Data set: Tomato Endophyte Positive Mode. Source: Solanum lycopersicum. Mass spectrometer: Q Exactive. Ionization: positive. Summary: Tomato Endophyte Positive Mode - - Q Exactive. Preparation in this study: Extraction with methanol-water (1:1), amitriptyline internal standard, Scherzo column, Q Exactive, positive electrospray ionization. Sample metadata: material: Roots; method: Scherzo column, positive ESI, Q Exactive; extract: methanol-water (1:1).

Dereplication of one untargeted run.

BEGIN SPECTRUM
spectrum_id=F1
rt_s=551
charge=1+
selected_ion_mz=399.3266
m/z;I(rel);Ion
81.0702;59;C6H9+
133.1014;40;C10H13+
145.1014;37;C11H13+
157.1016;61;C12H13+
159.1172;41;C12H15+
213.1642;39;C16H21+
253.1954;51;C19H25+
271.2057;50;C19H27O+
381.3167;81;C27H41O+ loss of H2O
399.3280;100;C27H43O2+ (precursor)
END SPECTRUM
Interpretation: The ion is C27H43O2+. Likely class: Steroids and steroid derivatives.

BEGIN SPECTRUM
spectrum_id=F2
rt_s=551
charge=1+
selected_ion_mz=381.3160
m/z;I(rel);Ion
81.0701;31;C6H9+
95.0857;20;C7H11+
145.1014;21;C11H13+
157.1015;28;C12H13+
159.1172;27;C12H15+
185.1327;20;C14H17+
211.1485;17;C16H19+
239.1799;21;C18H23+
253.1953;25;C19H25+
381.3183;100;C27H41O+ (precursor)
END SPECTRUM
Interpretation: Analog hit: 24-oxocholesterol (LMST01010133) | CC(C)C(=O)CCC(C)C1CCC2C3CC=C4CC(O)CCC4(C)C3CCC12C | [M+H-H2O]+ | delta -2.0157 | -H2. Ion formula C27H41O+. Treat the relationship as a lead only. Possibly an in-source product of F1.

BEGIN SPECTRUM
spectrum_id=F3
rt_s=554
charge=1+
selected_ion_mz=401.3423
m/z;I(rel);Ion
81.0702;76;C6H9+
95.0857;50;C7H11+
99.0806;45;C6H11O+
107.0857;44;C8H11+
147.1171;54;C11H15+
161.1328;85;C12H17+
255.2111;38;C19H27+
273.2213;83;C19H29O+
383.3317;40;C27H43O+ loss of H2O
401.3424;100;C27H45O2+ (precursor)
END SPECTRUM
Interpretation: The ion is C27H45O2+.

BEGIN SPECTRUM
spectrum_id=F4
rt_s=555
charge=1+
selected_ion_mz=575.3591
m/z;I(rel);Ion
81.0701;15;C6H9+
85.0286;8;C4H5O2+
131.0858;6;C10H11+
145.1013;6;C11H13+
157.1015;10;C12H13+
177.0548;19;C10H9O3+
213.1640;25;C16H21+
251.1796;6;C19H23+
395.2963;7;C27H39O2+
575.3591;100;C33H51O8+ (precursor)
END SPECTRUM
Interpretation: The ion is C33H51O8+.

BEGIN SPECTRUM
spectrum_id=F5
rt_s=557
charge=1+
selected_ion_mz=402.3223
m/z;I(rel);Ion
97.1014;54;C7H13+
143.1433;32;C9H19O+
158.1543;40;C9H20NO+
198.1491;31;C11H20NO2+
208.1335;27;C12H18NO2+
226.1443;27;
244.1548;32;C12H22NO4+
356.2803;38;C20H38NO4+ loss of C2H6O
384.3097;26;C22H42NO4+ loss of H2O
402.3214;100;C22H44NO5+ (precursor)
END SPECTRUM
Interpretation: Tentative composition C22H44NO5+.

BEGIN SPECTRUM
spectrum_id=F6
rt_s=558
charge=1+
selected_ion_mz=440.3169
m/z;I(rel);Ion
112.0759;3;
164.1075;5;C10H14NO+
178.1230;6;C11H16NO+
192.1022;100;C11H14NO2+
206.1180;8;C12H16NO2+
397.1843;13;
412.3216;6;C27H42NO2+ loss of CO
422.3063;15;C28H40NO2+ loss of H2O
423.1629;4;
440.3167;46;C28H42NO3+ (precursor)
END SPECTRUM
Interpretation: Tentative composition C28H42NO3+.

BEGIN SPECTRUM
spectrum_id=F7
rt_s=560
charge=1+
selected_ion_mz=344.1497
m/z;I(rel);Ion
91.0544;14;C7H7+
119.0494;26;C8H7O+
121.0650;31;C8H9O+
145.0287;32;C9H5O2+
147.0443;24;C9H7O2+
175.0394;55;C10H7O3+
177.0549;66;C10H9O3+
207.0657;100;C11H11O4+
252.1961;10;
298.2374;19;
END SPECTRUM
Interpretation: The ion is C19H22NO5+. Likely class: Cinnamic acids and derivatives.

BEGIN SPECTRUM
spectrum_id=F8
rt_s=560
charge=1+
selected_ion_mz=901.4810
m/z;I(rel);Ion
85.0287;100;C4H5O2+
97.0286;44;C5H5O2+
105.0700;17;C8H9+
111.0443;17;C6H7O2+
121.1014;15;C9H13+
127.0392;36;C6H7O3+
145.0498;24;C6H9O4+
215.1799;32;C16H23+
415.3216;26;C27H43O3+
901.4808;58;C45H73O18+ (precursor)
END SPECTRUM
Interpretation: The ion is C45H73O18+. Likely class: Steroids and steroid derivatives.

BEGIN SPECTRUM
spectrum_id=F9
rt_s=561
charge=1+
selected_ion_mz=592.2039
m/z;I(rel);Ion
85.0286;4;C4H5O2+
117.0336;5;C8H5O+
127.0392;3;
145.0287;35;C9H5O2+
151.0757;8;C9H11O2+
177.0549;100;C10H9O3+
344.1500;21;C19H22NO5+
416.1560;4;
END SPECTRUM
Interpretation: Ion C28H34NO13+, likely [M+H]+ of C28H33NO13; structure open. Likely class: Organooxygen compounds.

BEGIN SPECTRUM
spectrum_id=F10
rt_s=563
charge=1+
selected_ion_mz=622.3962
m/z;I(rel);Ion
152.1049;28;
156.0999;51;
161.1304;33;
164.1048;24;
176.1073;44;C11H14NO+
255.2110;48;C19H27+
547.3512;26;C31H49NO7+•
572.3592;100;C33H50NO7+ loss of CH6O2
590.3698;63;C33H52NO8+ loss of CH4O
622.3969;58;C34H56NO9+ (precursor)
END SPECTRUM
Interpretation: Ion C34H56NO9+, likely [M+H]+ of C34H55NO9; structure open. Likely class: Steroids and steroid derivatives.

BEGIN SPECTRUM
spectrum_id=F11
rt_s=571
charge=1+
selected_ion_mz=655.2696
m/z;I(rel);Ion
91.0545;25;C7H7+
121.0650;80;C8H9O+
145.0287;37;C9H5O2+
151.0757;77;C9H11O2+
177.0550;85;C10H9O3+
201.0545;100;C12H9O3+
321.0758;28;C19H13O5+
323.0917;52;C19H15O5+
488.1717;46;C28H26NO7+
518.1819;38;C29H28NO8+
END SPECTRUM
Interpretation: Ion C37H39N2O9+, likely [M+H]+ of C37H38N2O9; structure open.

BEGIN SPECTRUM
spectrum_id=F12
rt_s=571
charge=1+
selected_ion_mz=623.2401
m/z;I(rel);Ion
121.0650;37;C8H9O+
265.0859;19;C17H13O3+
292.0730;19;C18H12O4+•
293.0801;23;C18H13O4+
307.0961;40;C19H15O4+
308.0675;40;C18H12O5+•
325.1074;77;C19H17O5+
351.0870;100;C20H15O6+
486.1551;21;C28H24NO7+
488.1711;27;C28H26NO7+
END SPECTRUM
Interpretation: Ion C36H35N2O8+, likely [M+H]+ of C36H34N2O8; structure open. Likely class: 2-arylbenzofuran flavonoids.
